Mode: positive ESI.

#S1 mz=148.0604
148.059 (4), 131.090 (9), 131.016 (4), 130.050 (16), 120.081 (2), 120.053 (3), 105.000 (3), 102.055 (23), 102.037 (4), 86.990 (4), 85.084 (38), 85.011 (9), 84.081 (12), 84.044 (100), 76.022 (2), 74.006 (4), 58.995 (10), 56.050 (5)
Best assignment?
Ion formula C5H10NO4+; adduct and structure open. Likely class: Carboxylic acids and derivatives. May be an in-source fragment. Estimated probability 1.00. Elutes at 0.5 min.
Peaks:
  148.059 = C5H10NO4+ (precursor)
  130.050 = C5H8NO3+ loss of H2O
  102.055 = C4H8NO2+ loss of CH2O2
  84.044 = C4H6NO+ loss of CH2O2 + H2O
  56.050 = C3H6N+ loss of C2H4O4

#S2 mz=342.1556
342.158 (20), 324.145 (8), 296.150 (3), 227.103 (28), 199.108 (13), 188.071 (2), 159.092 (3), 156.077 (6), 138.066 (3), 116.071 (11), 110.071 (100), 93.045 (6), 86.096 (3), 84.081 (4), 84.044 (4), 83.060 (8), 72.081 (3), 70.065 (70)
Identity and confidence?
Ion formula C17H20N5O3+; adduct and structure open. Estimated probability 1.00. Elutes at 0.7 min.
Peaks:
  342.158 = C17H20N5O3+ (precursor)
  324.145 = C17H18N5O2+ loss of H2O
  199.108 = C9H15N2O3+ loss of C8H5N3
  156.077 = C6H10N3O2+ loss of C11H10N2O
  116.071 = C5H10NO2+
  110.071 = C5H8N3+
  93.045 = C5H5N2+
  84.081 = C5H10N+
  83.060 = C4H7N2+
  70.065 = C4H8N+

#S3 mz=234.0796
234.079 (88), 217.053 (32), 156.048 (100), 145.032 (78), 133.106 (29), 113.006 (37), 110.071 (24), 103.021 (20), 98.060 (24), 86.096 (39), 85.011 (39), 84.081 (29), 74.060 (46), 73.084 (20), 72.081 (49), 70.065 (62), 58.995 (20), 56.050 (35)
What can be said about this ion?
Ion formula C9H16NO4S+; adduct and structure open. Likely class: Carboxylic acids and derivatives. Estimated probability 0.98. Elutes at 1.7 min.
Peaks:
  234.079 = C9H16NO4S+ (precursor)
  217.053 = C9H13O4S+ loss of NH3
  156.048 = C7H10NOS+ loss of C2H6O3
  145.032 = C6H9O2S+ loss of C3H7NO2
  113.006 = C5H5OS+ loss of C4H11NO3
  103.021 = C4H7OS+ loss of C5H9NO3
  98.060 = C5H8NO+ loss of C4H8O3S
  86.096 = C5H12N+ loss of C4H4O4S
  85.011 = C4H5S+ loss of C5H11NO4
  84.081 = C5H10N+ loss of C4H6O4S
  74.060 = C3H8NO+ loss of C6H8O3S
  72.081 = C4H10N+ loss of C5H6O4S
  70.065 = C4H8N+ loss of C5H8O4S
  58.995 = C2H3S+ loss of C7H13NO4
  56.050 = C3H6N+ loss of C6H10O4S

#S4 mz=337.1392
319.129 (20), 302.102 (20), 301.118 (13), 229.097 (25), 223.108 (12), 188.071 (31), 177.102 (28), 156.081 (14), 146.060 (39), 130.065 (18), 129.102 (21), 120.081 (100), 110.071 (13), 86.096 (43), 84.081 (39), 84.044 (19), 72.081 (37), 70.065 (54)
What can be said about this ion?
C16H21N2O6+; most likely C16H20N2O6 as [M+H]+. No structure assigned. Estimated probability 0.90. Elutes at 1.4 min.
Peaks:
  319.129 = C16H19N2O5+ loss of H2O
  302.102 = C16H16NO5+ loss of H2O + NH3
  301.118 = C16H17N2O4+ loss of 2 H2O
  229.097 = C13H13N2O2+ loss of C3H8O4
  223.108 = C11H15N2O3+ loss of C5H6O3
  188.071 = C11H10NO2+ loss of C5H11NO4
  177.102 = C10H13N2O+ loss of C6H8O5
  156.081 = C11H10N+ loss of C5H11NO6
  146.060 = C9H8NO+ loss of C7H13NO5
  130.065 = C9H8N+
  129.102 = C6H13N2O+
  120.081 = C8H10N+
  86.096 = C5H12N+
  84.081 = C5H10N+
  84.044 = C4H6NO+
  72.081 = C4H10N+
  70.065 = C4H8N+
Possible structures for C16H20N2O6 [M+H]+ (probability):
  NC(Cc1cn(C2OC(CO)C(O)C2O)c2ccccc12)C(=O)O (in silico) (0.07)
  NC(Cc1c[nH]c2ccccc12)C(=O)OC(C=O)C(O)C(O)CO (0.05)
  O=C(CC(O)C(O)CO)NC(Cc1c[nH]c2ccccc12)C(=O)O (in silico) (0.03)
  not listed (0.85)

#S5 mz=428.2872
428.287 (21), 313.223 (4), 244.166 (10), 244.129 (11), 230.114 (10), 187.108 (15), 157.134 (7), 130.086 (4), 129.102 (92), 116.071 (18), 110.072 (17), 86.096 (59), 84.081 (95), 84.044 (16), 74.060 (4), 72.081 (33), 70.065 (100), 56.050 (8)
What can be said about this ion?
C20H38N5O5+; most likely C20H37N5O5 as [M+H]+. No structure assigned. Estimated probability 0.98. Elutes at 1.6 min.
Peaks:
  428.287 = C20H38N5O5+ (precursor)
  313.223 = C15H29N4O3+ loss of C5H9NO2
  244.166 = C11H22N3O3+ loss of C9H16N2O2
  244.129 = C10H18N3O4+ loss of C10H20N2O
  230.114 = C9H16N3O4+ loss of C11H22N2O
  187.108 = C8H15N2O3+
  157.134 = C8H17N2O+
  130.086 = C6H12NO2+
  129.102 = C6H13N2O+
  116.071 = C5H10NO2+
  110.072 = C5H8N3+
  86.096 = C5H12N+
  84.081 = C5H10N+
  84.044 = C4H6NO+
  72.081 = C4H10N+
  70.065 = C4H8N+
  56.050 = C3H6N+

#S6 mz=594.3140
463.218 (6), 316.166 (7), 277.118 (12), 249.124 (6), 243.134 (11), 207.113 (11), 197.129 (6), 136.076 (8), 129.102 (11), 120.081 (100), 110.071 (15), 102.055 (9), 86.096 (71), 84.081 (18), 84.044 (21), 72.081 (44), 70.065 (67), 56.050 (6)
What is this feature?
C28H44N5O9+; most likely C28H43N5O9 as [M+H]+. No structure assigned. Likely class: Carboxylic acids and derivatives. Estimated probability 0.97. Elutes at 2.4 min.
Peaks:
  463.218 = C22H31N4O7+ loss of C6H13NO2
  316.166 = C17H22N3O3+
  277.118 = C14H17N2O4+
  249.124 = C13H17N2O3+
  243.134 = C11H19N2O4+
  207.113 = C11H15N2O2+
  197.129 = C10H17N2O2+
  136.076 = C8H10NO+
  129.102 = C6H13N2O+
  120.081 = C8H10N+
  110.071 = C5H8N3+
  102.055 = C4H8NO2+
  86.096 = C5H12N+
  84.081 = C5H10N+
  84.044 = C4H6NO+
  72.081 = C4H10N+
  70.065 = C4H8N+
  56.050 = C3H6N+

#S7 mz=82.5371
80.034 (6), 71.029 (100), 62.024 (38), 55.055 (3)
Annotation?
Unassigned. Elutes at 0.7 min.

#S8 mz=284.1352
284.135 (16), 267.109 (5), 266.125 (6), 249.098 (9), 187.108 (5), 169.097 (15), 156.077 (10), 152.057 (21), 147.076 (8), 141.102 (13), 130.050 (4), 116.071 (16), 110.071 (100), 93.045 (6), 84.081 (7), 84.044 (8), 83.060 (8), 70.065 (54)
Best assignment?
C11H18N5O4+; most likely C11H17N5O4 as [M+H]+. No structure assigned. Likely class: Carboxylic acids and derivatives. Estimated probability 0.98. Elutes at 0.6 min.
Peaks:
  284.135 = C11H18N5O4+ (precursor)
  267.109 = C11H15N4O4+ loss of NH3
  266.125 = C11H16N5O3+ loss of H2O
  249.098 = C11H13N4O3+ loss of H2O + NH3
  187.108 = C8H15N2O3+ loss of C3H3N3O
  169.097 = C8H13N2O2+ loss of C3H5N3O2
  156.077 = C6H10N3O2+ loss of C5H8N2O2
  152.057 = C5H6N5O+ loss of C6H12O3
  147.076 = C5H11N2O3+ loss of C6H7N3O
  141.102 = C7H13N2O+ loss of C4H5N3O3
  116.071 = C5H10NO2+ loss of C6H8N4O2
  110.071 = C5H8N3+ loss of C6H10N2O4
  93.045 = C5H5N2+ loss of C6H13N3O4
  84.081 = C5H10N+
  84.044 = C4H6NO+
  83.060 = C4H7N2+
  70.065 = C4H8N+
Possible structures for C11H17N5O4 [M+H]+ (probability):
  Histidylglutamine, NC(=O)CCC(NC(=O)C(N)Cc1c[nH]cn1)C(=O)O (0.11)
  glutaminylhistidine, NC(=O)CCC(N)C(=O)NC(Cc1cnc[nH]1)C(=O)O (0.05)
  not listed (0.84)

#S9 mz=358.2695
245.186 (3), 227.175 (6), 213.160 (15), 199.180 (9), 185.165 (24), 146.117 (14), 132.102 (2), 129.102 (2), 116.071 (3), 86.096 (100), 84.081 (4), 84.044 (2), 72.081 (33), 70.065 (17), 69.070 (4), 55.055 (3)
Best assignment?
C18H36N3O4+; most likely C18H35N3O4 as [M+H]+. No structure assigned. Likely class: Polypeptides. Estimated probability 0.97. Elutes at 2.4 min.
Peaks:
  227.175 = C12H23N2O2+ loss of C6H13NO2
  213.160 = C11H21N2O2+ loss of C7H15NO2
  199.180 = C11H23N2O+ loss of C7H13NO3
  185.165 = C10H21N2O+ loss of C8H15NO3
  146.117 = C7H16NO2+
  86.096 = C5H12N+
  72.081 = C4H10N+
  70.065 = C4H8N+

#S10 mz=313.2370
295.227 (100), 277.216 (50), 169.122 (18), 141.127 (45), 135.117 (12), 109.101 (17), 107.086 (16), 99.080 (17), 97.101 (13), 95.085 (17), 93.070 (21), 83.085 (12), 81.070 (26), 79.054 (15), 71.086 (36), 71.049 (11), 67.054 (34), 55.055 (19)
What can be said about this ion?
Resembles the [M+H-H2O]+ spectrum of 8-hydroxy-8-(3-octyloxiran-2-yl)octanoic acid (CCCCCCCCC1OC1C(O)CCCCCCC(=O)O, m/z 297.2424); the precursor differs by +O. That gives C18H33O4+. The scaffold is a hypothesis. Elutes at 2.7 min.
Peaks:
  295.227 = C18H31O3+ loss of H2O
  277.216 = C18H29O2+ loss of 2 H2O
  141.127 = C9H17O+ loss of C9H16O3
  135.117 = C10H15+ loss of C8H18O4
  109.101 = C8H13+
  107.086 = C8H11+
  99.080 = C6H11O+
  97.101 = C7H13+
  95.085 = C7H11+
  93.070 = C7H9+
  83.085 = C6H11+
  81.070 = C6H9+
  79.054 = C6H7+
  71.086 = C5H11+
  71.049 = C4H7O+
  67.054 = C5H7+
  55.055 = C4H7+

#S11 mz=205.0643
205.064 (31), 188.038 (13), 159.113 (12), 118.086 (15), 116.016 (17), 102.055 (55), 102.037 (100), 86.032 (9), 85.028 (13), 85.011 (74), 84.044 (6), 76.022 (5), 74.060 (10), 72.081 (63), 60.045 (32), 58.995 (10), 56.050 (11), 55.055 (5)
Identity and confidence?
C7H13N2O3S+; most likely C7H12N2O3S as [M+H]+. No structure assigned. Likely class: Carboxylic acids and derivatives. Estimated probability 0.73. Elutes at 0.4 min.
Peaks:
  205.064 = C7H13N2O3S+ (precursor)
  188.038 = C7H10NO3S+ loss of NH3
  118.086 = C5H12NO2+ loss of C2HNOS
  116.016 = C4H6NOS+ loss of C3H7NO2
  102.055 = C4H8NO2+ loss of C3H5NOS
  102.037 = C4H8NS+ loss of C3H5NO3
  85.028 = C4H5O2+ loss of C3H8N2OS
  85.011 = C4H5S+ loss of C3H8N2O3
  84.044 = C4H6NO+ loss of C3H7NO2S
  76.022 = C2H6NS+ loss of C5H7NO3
  74.060 = C3H8NO+ loss of C4H5NO2S
  72.081 = C4H10N+ loss of C3H3NO3S
  60.045 = C2H6NO+ loss of C5H7NO2S
  58.995 = C2H3S+ loss of C5H10N2O3
  56.050 = C3H6N+ loss of C4H7NO3S
  55.055 = C4H7+ loss of C3H6N2O3S
Possible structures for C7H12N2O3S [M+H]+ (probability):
  2-[(2-methyl-1,3-thiazolidine-4-carbonyl)amino]acetic acid, CC1NC(C(=O)NCC(=O)O)CS1 (0.23)
  C=CSCC(N)C(=O)NCC(=O)O (in silico) (0.04)
  not listed (0.73)

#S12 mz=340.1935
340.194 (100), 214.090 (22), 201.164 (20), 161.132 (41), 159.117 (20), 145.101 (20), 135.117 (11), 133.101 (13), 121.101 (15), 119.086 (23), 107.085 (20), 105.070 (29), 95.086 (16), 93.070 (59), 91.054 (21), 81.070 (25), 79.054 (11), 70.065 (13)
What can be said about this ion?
Ion formula C18H30NO3S+; adduct and structure open. Estimated probability 0.99. Elutes at 2.6 min.
Peaks:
  340.194 = C18H30NO3S+ (precursor)
  214.090 = C10H16NO2S+ loss of C8H14O
  201.164 = C15H21+ loss of C3H9NO3S
  161.132 = C12H17+ loss of C6H13NO3S
  159.117 = C12H15+ loss of C6H15NO3S
  145.101 = C11H13+ loss of C7H17NO3S
  135.117 = C10H15+
  133.101 = C10H13+
  121.101 = C9H13+
  119.086 = C9H11+
  107.085 = C8H11+
  105.070 = C8H9+
  95.086 = C7H11+
  93.070 = C7H9+
  91.054 = C7H7+
  81.070 = C6H9+
  79.054 = C6H7+
  70.065 = C4H8N+

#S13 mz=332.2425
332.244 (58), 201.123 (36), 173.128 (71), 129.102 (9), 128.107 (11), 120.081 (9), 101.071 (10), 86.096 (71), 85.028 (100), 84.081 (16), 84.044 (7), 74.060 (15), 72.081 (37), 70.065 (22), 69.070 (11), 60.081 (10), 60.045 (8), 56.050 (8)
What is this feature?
Fragments are those of a acylcarnitine. Mass fits CAR 10:0;O, C17H33NO5, as [M+H]+. Elutes at 2.5 min.
Peaks:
  332.244 = C17H34NO5+ (precursor)
  128.107 = C7H14NO+
  120.081 = C8H10N+
  86.096 = C5H12N+
  85.028 = C4H5O2+
  84.081 = C5H10N+
  84.044 = C4H6NO+
  74.060 = C3H8NO+
  72.081 = C4H10N+
  70.065 = C4H8N+
  69.070 = C5H9+
  60.081 = C3H10N+
  60.045 = C2H6NO+
  56.050 = C3H6N+

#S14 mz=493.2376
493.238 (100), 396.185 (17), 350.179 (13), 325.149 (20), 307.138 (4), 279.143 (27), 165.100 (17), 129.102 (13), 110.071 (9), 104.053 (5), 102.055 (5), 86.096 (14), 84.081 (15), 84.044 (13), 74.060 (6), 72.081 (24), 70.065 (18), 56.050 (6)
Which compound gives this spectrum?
C20H34N6NaO7+; most likely C20H34N6O7 as [M+Na]+. No structure assigned. Estimated probability 0.94. Elutes at 1.9 min.
Peaks:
  493.238 = C20H34N6NaO7+ (precursor)
  396.185 = C15H27N5NaO6+ loss of C5H7NO
  350.179 = C14H25N5NaO4+ loss of C6H9NO3
  325.149 = C12H22N4NaO5+ loss of C8H12N2O2
  307.138 = C12H20N4NaO4+ loss of C8H14N2O3
  165.100 = C7H14N2NaO+
  129.102 = C6H13N2O+
  110.071 = C5H8N3+
  102.055 = C4H8NO2+
  86.096 = C5H12N+
  84.081 = C5H10N+
  84.044 = C4H6NO+
  74.060 = C3H8NO+
  72.081 = C4H10N+
  70.065 = C4H8N+
  56.050 = C3H6N+

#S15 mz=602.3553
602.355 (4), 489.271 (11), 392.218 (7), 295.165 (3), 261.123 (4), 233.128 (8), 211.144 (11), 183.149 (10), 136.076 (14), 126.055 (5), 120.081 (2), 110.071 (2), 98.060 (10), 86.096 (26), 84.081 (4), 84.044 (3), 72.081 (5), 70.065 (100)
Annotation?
C31H48N5O7+; most likely C31H47N5O7 as [M+H]+. No structure assigned. Likely class: Polypeptides. Estimated probability 0.96. Elutes at 2.4 min.
Peaks:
  602.355 = C31H48N5O7+ (precursor)
  489.271 = C25H37N4O6+ loss of C6H11NO
  392.218 = C20H30N3O5+
  261.123 = C14H17N2O3+
  233.128 = C13H17N2O2+
  211.144 = C11H19N2O2+
  183.149 = C10H19N2O+
  136.076 = C8H10NO+
  126.055 = C6H8NO2+
  98.060 = C5H8NO+
  86.096 = C5H12N+
  72.081 = C4H10N+
  70.065 = C4H8N+

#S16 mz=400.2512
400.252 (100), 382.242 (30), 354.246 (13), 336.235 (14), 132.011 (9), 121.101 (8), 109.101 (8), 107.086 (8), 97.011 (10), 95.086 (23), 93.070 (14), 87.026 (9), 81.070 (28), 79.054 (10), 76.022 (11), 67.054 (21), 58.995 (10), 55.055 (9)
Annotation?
C21H38NO4S+; most likely C21H37NO4S as [M+H]+. No structure assigned. Estimated probability 0.70. Elutes at 2.8 min.
Peaks:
  400.252 = C21H38NO4S+ (precursor)
  382.242 = C21H36NO3S+ loss of H2O
  354.246 = C20H36NO2S+ loss of CH2O2
  336.235 = C20H34NOS+ loss of CH2O2 + H2O
  132.011 = C4H6NO2S+
  121.101 = C9H13+
  109.101 = C8H13+
  107.086 = C8H11+
  97.011 = C5H5S+
  95.086 = C7H11+
  93.070 = C7H9+
  87.026 = C4H7S+
  81.070 = C6H9+
  79.054 = C6H7+
  76.022 = C2H6NS+
  67.054 = C5H7+
  58.995 = C2H3S+
  55.055 = C4H7+

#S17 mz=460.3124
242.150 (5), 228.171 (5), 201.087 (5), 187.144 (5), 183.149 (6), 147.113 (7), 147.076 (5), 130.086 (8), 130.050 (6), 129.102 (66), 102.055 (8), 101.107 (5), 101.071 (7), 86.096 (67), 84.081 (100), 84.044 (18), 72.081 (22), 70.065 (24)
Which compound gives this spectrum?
C21H42N5O6+; most likely C21H41N5O6 as [M+H]+. No structure assigned. Estimated probability 0.94. Elutes at 0.8 min.
Peaks:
  242.150 = C11H20N3O3+
  228.171 = C11H22N3O2+
  201.087 = C8H13N2O4+
  187.144 = C9H19N2O2+
  183.149 = C10H19N2O+
  147.113 = C6H15N2O2+
  147.076 = C5H11N2O3+
  130.086 = C6H12NO2+
  130.050 = C5H8NO3+
  129.102 = C6H13N2O+
  102.055 = C4H8NO2+
  101.107 = C5H13N2+
  101.071 = C4H9N2O+
  86.096 = C5H12N+
  84.081 = C5H10N+
  84.044 = C4H6NO+
  72.081 = C4H10N+
  70.065 = C4H8N+
Possible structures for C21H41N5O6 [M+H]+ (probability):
  CC(C)CC(NC(=O)C(NC(=O)C(N)CCCCN)C(C)C)C(=O)NC(C(=O)O)C(C)O (in silico) (0.08)
  CCC(C)C(NC(=O)C(NC(=O)C(N)CCCCN)C(C)C)C(=O)NC(C(=O)O)C(C)O (in silico) (0.03)
  not listed (0.89)

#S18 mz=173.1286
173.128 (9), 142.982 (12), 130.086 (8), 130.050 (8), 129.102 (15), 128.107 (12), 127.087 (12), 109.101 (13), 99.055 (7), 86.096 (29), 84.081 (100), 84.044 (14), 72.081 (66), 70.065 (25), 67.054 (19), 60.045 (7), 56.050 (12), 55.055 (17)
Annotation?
Ion formula C8H17N2O2+; adduct and structure open. May be an in-source fragment. Estimated probability 0.92. Elutes at 1.1 min.
Peaks:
  173.128 = C8H17N2O2+ (precursor)
  130.086 = C6H12NO2+ loss of C2H5N
  129.102 = C6H13N2O+ loss of C2H4O
  128.107 = C7H14NO+ loss of CH3NO
  127.087 = C6H11N2O+ loss of C2H6O
  99.055 = C4H7N2O+ loss of C4H10O
  86.096 = C5H12N+ loss of C3H5NO2
  84.081 = C5H10N+ loss of C3H7NO2
  84.044 = C4H6NO+ loss of C4H11NO
  72.081 = C4H10N+ loss of C4H7NO2
  70.065 = C4H8N+ loss of C4H9NO2
  67.054 = C5H7+ loss of C3H10N2O2
  60.045 = C2H6NO+ loss of C6H11NO
  56.050 = C3H6N+ loss of C5H11NO2
  55.055 = C4H7+ loss of C4H10N2O2

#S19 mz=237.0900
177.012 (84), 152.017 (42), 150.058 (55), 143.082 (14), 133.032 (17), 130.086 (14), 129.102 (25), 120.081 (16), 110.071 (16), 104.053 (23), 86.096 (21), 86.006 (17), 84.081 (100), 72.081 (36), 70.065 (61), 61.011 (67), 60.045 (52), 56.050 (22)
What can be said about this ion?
C8H17N2O4S+; most likely C8H16N2O4S as [M+H]+. No structure assigned. Estimated probability 1.00. Elutes at 0.4 min.
Peaks:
  152.017 = C7H6NOS+ loss of CH11NO3
  150.058 = C5H12NO2S+ loss of C3H5NO2
  143.082 = C6H11N2O2+ loss of C2H6O2S
  133.032 = C5H9O2S+ loss of C3H8N2O2
  130.086 = C6H12NO2+ loss of C2H5NO2S
  129.102 = C6H13N2O+ loss of C2H4O3S
  120.081 = C8H10N+ loss of H7NO4S
  104.053 = C4H10NS+ loss of C4H7NO4
  86.096 = C5H12N+ loss of C3H5NO4S
  86.006 = C3H4NS+ loss of C5H13NO4
  84.081 = C5H10N+ loss of C3H7NO4S
  72.081 = C4H10N+ loss of C4H7NO4S
  70.065 = C4H8N+ loss of C4H9NO4S
  61.011 = C2H5S+ loss of C6H12N2O4
  60.045 = C2H6NO+ loss of C6H11NO3S
  56.050 = C3H6N+ loss of C5H11NO4S
Possible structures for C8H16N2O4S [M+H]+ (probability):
  Serylmethionine, CSCCC(NC(=O)C(N)CO)C(=O)O (0.45)
  CSCCC(N)C(=O)NC(CO)C(=O)O (0.04)
  not listed (0.51)

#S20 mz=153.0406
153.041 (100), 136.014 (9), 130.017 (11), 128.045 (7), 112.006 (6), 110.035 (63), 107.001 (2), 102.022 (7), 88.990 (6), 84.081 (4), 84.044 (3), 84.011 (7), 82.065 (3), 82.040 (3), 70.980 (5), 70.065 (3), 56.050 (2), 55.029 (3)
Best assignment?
C5H5N4O2+; most likely C5H4N4O2 as [M+H]+. No structure assigned. Estimated probability 0.95. Elutes at 0.6 min.
Peaks:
  153.041 = C5H5N4O2+ (precursor)
  110.035 = C4H4N3O+ loss of HNCO
  55.029 = C2H3N2+ loss of C3H2N2O2
Possible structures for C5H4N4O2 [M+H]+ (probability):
  Oxypurinol, O=c1nc2[nH][nH]cc-2c(=O)[nH]1 (0.15)
  not listed (0.85)

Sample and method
Source: Mus musculus
MS platform: Q Exactive
Study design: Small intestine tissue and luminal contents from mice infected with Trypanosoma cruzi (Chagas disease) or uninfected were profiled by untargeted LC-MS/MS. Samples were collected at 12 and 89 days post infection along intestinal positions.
Run details: treatment: Trypanosoma cruzi infection; material: small intestine tissue; method: C8 reverse phase, positive mode, Q Exactive ddMS2; distance from anus: 50 cm; setting: duodenum; health: Chagas disease; time: 89 days post infection
Project: Mice GIMap Small-Intestine Positive
MassIVE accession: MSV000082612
